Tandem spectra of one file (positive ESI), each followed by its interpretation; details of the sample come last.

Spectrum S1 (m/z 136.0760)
strong (>30%): 91.0542 [C7H7+ (loss of CH3NO)] 119.0494 [C8H7O+ (loss of NH3)] 136.0760 [C8H10NO+ (precursor)]
medium (5-30%): 55.9348 59.0495 [C3H7O+ (loss of C5H3N)] 81.0700 [C6H9+ (loss of C2HNO)] 95.0604 96.0443 [C5H6NO+ (loss of C3H4)] 99.0033 108.0444 [C6H6NO+ (loss of C2H4)] 109.0761 110.0601 [C6H8NO+ (loss of C2H2)] 118.0653 [C8H8N+ (loss of H2O)] 120.0528 121.0650 128.9509
weak (<5%): 55.9920 92.0575 97.0078 109.0287 119.9514 120.0444 [C7H6NO+ (loss of CH4)]
Composition C8H10NO+; not identified further. May be an in-source fragment. It comes off at 20 s.

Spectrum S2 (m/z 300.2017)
strong (>30%): 89.0597 [C4H9O2+ (piece *CCOCCO)] 133.0861 [C6H13O3+ (piece *CCOCCOCCO)] 283.1750 [C12H27O7+ (loss of NH3)]
medium (5-30%): 87.0443 [C4H7O2+] 164.9204 177.1125 195.1230 [C8H19O5+ (piece *OCCOCCOCCOCCO)] 284.1786
weak (<5%): 80.0795 82.9246 90.0633 134.0895 152.0943 193.8650
Hexaethylene glycol, OCCOCCOCCOCCOCCOCCO; C12H26O7, [M+NH4]+. No standard was run. It comes off at 38 s.
Candidates for C12H26O7 [M+NH4]+, with the chance of each: Hexaethylene glycol, OCCOCCOCCOCCOCCOCCO, p=0.96; none of these, p=0.04

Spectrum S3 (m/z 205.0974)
strong (>30%): 146.0603 [C9H8NO+ (loss of C2H5NO)] 188.0709 [C11H10NO2+ (loss of NH3)]
medium (5-30%): 118.0652 [C8H8N+ (loss of C3H5NO2)] 144.0811 [C10H10N+ (loss of CH3NO2)] 147.0635 159.0917 [C10H11N2+ (loss of CH2O2)] 189.0742
weak (<5%): 132.0812 [C9H10N+ (loss of C2H3NO2)] 143.1069 170.0602 [C11H8NO+ (loss of H2O + NH3)]
[M+H]+ of Tryptophan (C11H12N2O2); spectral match. [nH]1cc(CC(N)C(=O)O)c2ccccc12 Could also be O=C(O)CNCc1c[nH]c2ccccc12. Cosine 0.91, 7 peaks. It comes off at 60 s.

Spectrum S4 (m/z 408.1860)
strong (>30%): 167.0703 [C9H11O3+] 211.0964 [C11H15O4+]
medium (5-30%): 55.8928 63.0889 64.9565 87.0997 148.1909 149.0600 [C9H9O2+] 150.8555 168.0737 181.0858 [C10H13O3+] 229.1083 299.7916 403.4424
weak (<5%): 57.0388 62.9341 114.0579
Likely formula C17H26O10 ([M+NH4]+, ion C17H30NO10+). It comes off at 28 s.
Candidates for C17H26O10 [M+NH4]+, with the chance of each: COc1cc(CC(O)CO)cc(OC)c1OC1OC(CO)C(O)C(O)C1O, p=0.52; Todatriol glucoside, COc1cc(CC(O)COC2OC(CO)C(O)C(O)C2O)cc(O)c1OC, p=0.10; COc1cc(CC(O)COC2OC(CO)C(O)C(O)C2O)cc(OC)c1O, p=0.06; none of these, p=0.32

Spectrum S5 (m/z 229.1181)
strong (>30%): 72.0811 [C4H10N+] 84.0445 [C4H6NO+] 118.0864 [C5H12NO2+] 183.1131 [C9H15N2O2+ (loss of CH2O2)]
medium (5-30%): 55.0547 [C4H7+] 85.0649 [C5H9O+] 86.0965 [C5H12N+] 116.0706 [C5H10NO2+] 133.1012 138.0916 [C8H12NO+ (loss of C2H5NO3)] 155.1182 [C8H15N2O+ (loss of C2H2O3)] 167.0702 [C9H11O3+ (loss of CH6N2O)] 175.1122 184.1166 193.1227 229.1186 [C10H17N2O4+ (precursor)]
weak (<5%): 70.0654 73.0844 83.0493 99.0443 125.0601 138.0105 167.1066 211.0818
Composition C10H17N2O4+; not identified further. It comes off at 53 s.
Candidates for C10H16N2O4 [M+H]+, with the chance of each: Pyroglutamylvaline, CC(C)C(NC(=O)C1CCC(=O)N1)C(=O)O, p=0.29; 3-(3,6-dioxo-5-propan-2-ylpiperazin-2-yl)propanoic acid, CC(C)C1NC(=O)C(CCC(=O)O)NC1=O, p=0.07; none of these, p=0.64

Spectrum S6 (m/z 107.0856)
strong (>30%): 79.0544 [C6H7+ (loss of C2H4)] 91.0542 [C7H7+ (loss of CH4)] 105.0700 107.0856 [C8H11+ (precursor)]
medium (5-30%): 65.0390 [C5H5+ (loss of C3H6)] 67.0545 [C5H7+ (loss of C3H4)] 80.0578 92.0575 95.0491 97.0075
weak (<5%): 53.0390 60.0448 78.9972 80.0496 81.0336 86.0063 92.0620
Composition C8H11+; not identified further. It comes off at 52 s.
Candidates for C8H12O [M+H-H2O]+, with the chance of each: 2,5-dimethylcyclohexa-2,4-dien-1-ol, CC1=CC=C(C)C(O)C1, p=0.07; 1,5-dimethylcyclohexa-2,4-dien-1-ol, CC1=CC=CC(C)(O)C1, p=0.06; 1,4-dimethylcyclohexa-2,4-dien-1-ol, CC1=CCC(C)(O)C=C1, p=0.05; none of these, p=0.82

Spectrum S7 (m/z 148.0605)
strong (>30%): 84.0444 [C4H6NO+ (loss of CH2O2 + H2O)] 84.0808 130.0501 [C5H8NO3+ (loss of H2O)]
medium (5-30%): 84.9598 85.0478 97.0076 102.0550 [C4H8NO2+ (loss of CH2O2)] 102.0914 120.0237 130.0865
weak (<5%): 56.0499 [C3H6N+ (loss of C2H4O4)] 71.0494 78.9972 85.0285 87.0440 102.0131 104.0528 131.0534 133.0321 148.0606 [C5H10NO4+ (precursor)]
glutamic acid, NC(CCC(=O)O)C(=O)O; C5H9NO4, [M+H]+. No standard was run. Likely class: Carboxylic acids and derivatives. It comes off at 19 s.
Candidates for C5H9NO4 [M+H]+, with the chance of each: glutamic acid, NC(CCC(=O)O)C(=O)O, p=0.97; none of these, p=0.03

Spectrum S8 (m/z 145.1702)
strong (>30%): 100.1121 [C6H14N+ (loss of C2H7N)]
medium (5-30%): 71.0495 72.0812 [C4H10N+ (loss of C4H11N)] 84.9597 99.0440 100.0757 118.0352 118.0652 118.9677 121.9664 122.0195 123.9648 128.0196
weak (<5%): 55.0547 [C4H7+ (loss of C4H14N2)] 55.9348 62.0605 62.9295 81.0336 83.0493 84.0809 85.0286 85.0649 85.9634 86.9559 101.1156 103.9558 108.0890 127.0393 128.0709 135.0083
Likely formula C8H20N2 ([M+H]+, ion C8H21N2+). It comes off at 65 s.

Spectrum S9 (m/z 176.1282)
strong (>30%): 97.0648 [C6H9O+ (loss of C2H9NO2)] 141.0913 [C8H13O2+ (loss of H2O + NH3)]
medium (5-30%): 55.9349 81.0700 [C6H9+ (loss of C2H9NO3)] 87.0441 [C4H7O2+ (loss of C4H11NO)] 88.9685 95.0855 [C7H11+ (loss of CH7NO3)] 98.0682 106.9921 123.0806 [C8H11O+ (loss of 2 H2O + NH3)] 125.0027 128.9509 131.9746 135.9457 142.0945 146.9615
weak (<5%): 55.0183 60.0561 70.0654 78.9971 88.0216 90.9477 97.0077 99.0804 [C6H11O+ (loss of C2H7NO2)] 107.9504 113.0961 114.9717 116.0707 125.9611 153.9561 158.0028 158.9614 159.1017 [C8H15O3+ (loss of NH3)]
Likely formula C8H14O3 ([M+NH4]+, ion C8H18NO3+). It comes off at 68 s.
Candidates for C8H14O3 [M+NH4]+, with the chance of each: 5-ethyl-5-[(1R)-1-hydroxyethyl]oxolan-2-one, CCC1(C(C)O)CCC(=O)O1, p=0.05; 4-ethyl-5-oxohexanoic acid, CCC(CCC(=O)O)C(C)=O, p=0.05; 6-(1-hydroxyethyl)-5-methyloxan-2-one, CC(O)C1OC(=O)CCC1C, p=0.04; none of these, p=0.86

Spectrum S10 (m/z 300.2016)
strong (>30%): 89.0597 [C4H9O2+ (piece *CCOCCO)] 133.0862 [C6H13O3+ (piece *CCOCCOCCO)]
medium (5-30%): 164.9206 177.1124 283.1750 [C12H27O7+ (loss of NH3)] 284.1786
weak (<5%): 87.0441 90.0631 105.0953 134.0895 134.1240 151.0965 203.1329 212.2558 239.1492 248.0606
Hexaethylene glycol, OCCOCCOCCOCCOCCOCCO; C12H26O7, [M+NH4]+. No standard was run. Likely class: Organooxygen compounds. It comes off at 69 s.
Candidates for C12H26O7 [M+NH4]+, with the chance of each: Hexaethylene glycol, OCCOCCOCCOCCOCCOCCO, p=0.97; none of these, p=0.03

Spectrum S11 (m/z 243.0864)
strong (>30%): 140.0471 [C7H8O3+•] 155.0704 [C8H11O3+ (loss of C3H4O3)] 181.0497 [C9H9O4+ (loss of C2H6O2)] 207.0653 [C11H11O4+ (loss of 2 H2O)]
medium (5-30%): 61.0288 [C2H5O2+] 70.1023 81.0699 [C6H9+] 91.9796 95.0491 [C6H7O+] 107.0494 [C7H7O+] 109.0649 [C7H9O+] 123.0443 [C7H7O2+] 133.0286 [C8H5O2+] 137.0600 [C8H9O2+] 141.0505 149.0963 152.0854 156.0733 165.0549 [C9H9O3+ (loss of C2H6O3)] 179.0704 [C10H11O3+ (loss of CH2O2 + H2O)] 180.0422 181.0862 [C10H13O3+ (loss of CH2O3)] 182.0531 193.0503 [C10H9O4+ (loss of CH6O2)] 195.0661 [C10H11O4+ (loss of CH4O2)] 203.0396 215.0597 216.1749 216.9952 225.0763 [C11H13O5+ (loss of H2O)] 243.0855 [C11H15O6+ (precursor)]
weak (<5%): 76.0625 82.9338 85.8995 89.9815 191.0965
Likely formula C11H14O6 ([M+H]+, ion C11H15O6+). It comes off at 70 s.
Candidates for C11H14O6 [M+H]+, with the chance of each: 2,3-dihydroxy-1-(4-hydroxy-3,5-dimethoxyphenyl)propan-1-one, COc1cc(C(=O)C(O)CO)cc(OC)c1O, p=0.48; methyl 2-hydroxy-2-(4-hydroxy-3,5-dimethoxyphenyl)acetate, COC(=O)C(O)c1cc(OC)c(O)c(OC)c1, p=0.04; none of these, p=0.48

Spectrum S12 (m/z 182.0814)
strong (>30%): 113.9638 123.0441 [C7H7O2+ (loss of C2H5NO)] 136.0759 [C8H10NO+ tyrosine immonium] 165.0546 [C9H9O3+ (loss of NH3)]
medium (5-30%): 72.9373 86.0964 87.0440 [C4H7O2+ (loss of C5H5NO)] 91.0542 [C7H7+ benzyl/tropylium] 96.0443 [C5H6NO+ (loss of C4H6O2)] 119.0493 [C8H7O+ (loss of CH5NO2)] 124.9999 131.9744 137.0792 141.9587 147.0441 [C9H7O2+ (loss of H2O + NH3)] 159.9690 182.0813 [C9H12NO3+ (precursor)]
weak (<5%): 90.9476 95.0491 [C6H7O+ (piece *c1ccc(O)cc1)] 120.0526 124.0475 164.0705 166.0498 166.0579
Tyrosine, NC(Cc1ccc(O)cc1)C(=O)O; C9H11NO3, [M+H]+. No standard was run. It comes off at 17 s.
Candidates for C9H11NO3 [M+H]+, with the chance of each: Tyrosine, NC(Cc1ccc(O)cc1)C(=O)O, p=0.93; none of these, p=0.07

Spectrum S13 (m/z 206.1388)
strong (>30%): 76.0759 [C3H10NO+] 188.1281 [C9H18NO3+ (loss of H2O)] 206.1388 [C9H20NO4+ (precursor)]
medium (5-30%): 58.0656 [C3H8N+] 60.0450 [C2H6NO+] 74.0240 [C2H4NO2+] 81.0701 [C6H9+] 83.0128 [C4H3O2+] 83.0494 [C5H7O+] 84.0446 [C4H6NO+] 84.9599 86.0604 [C4H8NO+] 99.0443 [C5H7O2+] 100.0760 [C5H10NO+] 101.0598 [C5H9O2+] 102.0552 [C4H8NO2+] 113.0599 [C6H9O2+ (loss of C3H11NO2)] 115.0389 116.0532 116.0709 [C5H10NO2+ (loss of C4H10O2)] 120.0811 [C8H10N+ (loss of CH10O4)] 125.0603 [C7H9O2+ (loss of C2H11NO2)] 128.9509 131.9748 136.0624 142.0866 [C7H12NO2+ (loss of C2H8O2)] 143.0342 145.0501 146.0816 [C6H12NO3+ (loss of C3H8O)] 159.9697 170.1180 [C9H16NO2+ (loss of 2 H2O)] 171.0652 177.9790 179.9813
Composition C9H20NO4+; not identified further. It comes off at 22 s.

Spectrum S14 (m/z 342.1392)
strong (>30%): 69.0338 [C4H5O+] 113.0597 [C6H9O2+] 159.0651 [C7H11O4+]
medium (5-30%): 57.0339 [C3H5O+] 67.0545 [C5H7+] 75.0442 [C3H7O2+] 83.0492 [C5H7O+] 85.0285 [C4H5O2+] 95.0491 [C6H7O+] 97.0284 [C5H5O2+] 115.0391 [C5H7O3+] 127.0392 [C6H7O3+] 131.0706 [C6H11O3+] 145.0497 [C6H9O4+] 149.0810 [C6H13O4+] 160.0683 177.0759 [C7H13O5+]
weak (<5%): 61.0288 71.0494 [C4H7O+] 73.0286 81.0335 85.0648 [C5H9O+] 87.0440 [C4H7O2+] 101.0234 103.0390 [C4H7O3+] 109.0286 114.0631 129.0546 [C6H9O3+] 133.0499 141.0549 156.0767 157.0496 163.0600 [C6H11O5+] 173.0447 175.0602
Likely formula C12H20O10 ([M+NH4]+, ion C12H24NO10+). It comes off at 18 s.

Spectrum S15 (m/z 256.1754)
strong (>30%): 89.0597 [C4H9O2+ (piece *CCOCCO)] 133.0862 [C6H13O3+ (piece *CCOCCOCCO)] 239.1488 [C10H23O6+ (loss of NH3)]
medium (5-30%): 87.0441 [C4H7O2+] 151.0966 [C6H15O4+ (piece *OCCOCCOCCO)] 177.1123 [C8H17O4+ (piece *CCOCCOCCOCCO)] 240.1521
weak (<5%): 90.0631 134.0894 175.0966 [C8H15O4+ (loss of C2H11NO2)] 195.1229
pentaethylene glycol, OCCOCCOCCOCCOCCO; C10H22O6, [M+NH4]+. No standard was run. Likely class: Organooxygen compounds. It comes off at 61 s.
Candidates for C10H22O6 [M+NH4]+, with the chance of each: pentaethylene glycol, OCCOCCOCCOCCOCCO, p=0.91; none of these, p=0.09

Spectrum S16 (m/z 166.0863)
strong (>30%): 120.0809 [C8H10N+ (loss of CH2O2)]
medium (5-30%): 84.9597 121.0842 166.0863 [C9H12NO2+ (precursor)]
weak (<5%): 89.0597 102.9703 103.0542 [C8H7+ (loss of CH5NO2)] 131.0494 [C9H7O+ (loss of H2O + NH3)]
Level 3: C9H11NO2 | [M+H]+ | Phenylalanine or isomer | NC(Cc1ccccc1)C(=O)O. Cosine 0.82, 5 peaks. It comes off at 20 s.

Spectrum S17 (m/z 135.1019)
strong (>30%): 59.0496 [C3H7O+ (loss of C3H8O2)]
medium (5-30%): 91.0542
weak (<5%): 55.9349 60.0530 74.0240 88.0395 97.0078 118.0653
Likely formula C6H14O3 ([M+H]+, ion C6H15O3+). It comes off at 33 s.

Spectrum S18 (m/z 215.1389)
strong (>30%): 70.0654 [C4H8N+] 72.0810 [C4H10N+] 116.0707 [C5H10NO2+ (loss of C5H9NO)]
medium (5-30%): 50.9784 53.0037 56.8914 66.9364 77.9156 83.0494 [C5H7O+] 90.0518 90.9474 99.0441 [C5H7O2+] 100.0756 [C5H10NO+] 112.0758 [C6H10NO+] 113.0346 [C4H5N2O2+] 120.1220 128.0709 [C6H10NO2+ (loss of C4H9NO)] 153.0906 [C9H13O2+ (loss of CH6N2O)] 169.1336 [C9H17N2O+ (loss of CH2O2)] 169.1916 171.0632 192.9780 196.1118 199.0966 215.1383 [C10H19N2O3+ (precursor)]
weak (<5%): 55.9917 71.0871
Likely formula C10H18N2O3 ([M+H]+, ion C10H19N2O3+). Likely class: Carboxylic acids and derivatives. It comes off at 25 s.

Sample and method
Sample origin: Homo sapiens
Mass spectrometer: Q Exactive
Preparation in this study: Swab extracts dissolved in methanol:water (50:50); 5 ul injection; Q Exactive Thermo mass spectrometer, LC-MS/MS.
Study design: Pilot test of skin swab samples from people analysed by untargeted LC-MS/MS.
This injection: method: Q Exactive, LC-MS/MS; extract: methanol:water (50:50); material: skin swab
Title: CMI Loreal pilot swab samples test
MassIVE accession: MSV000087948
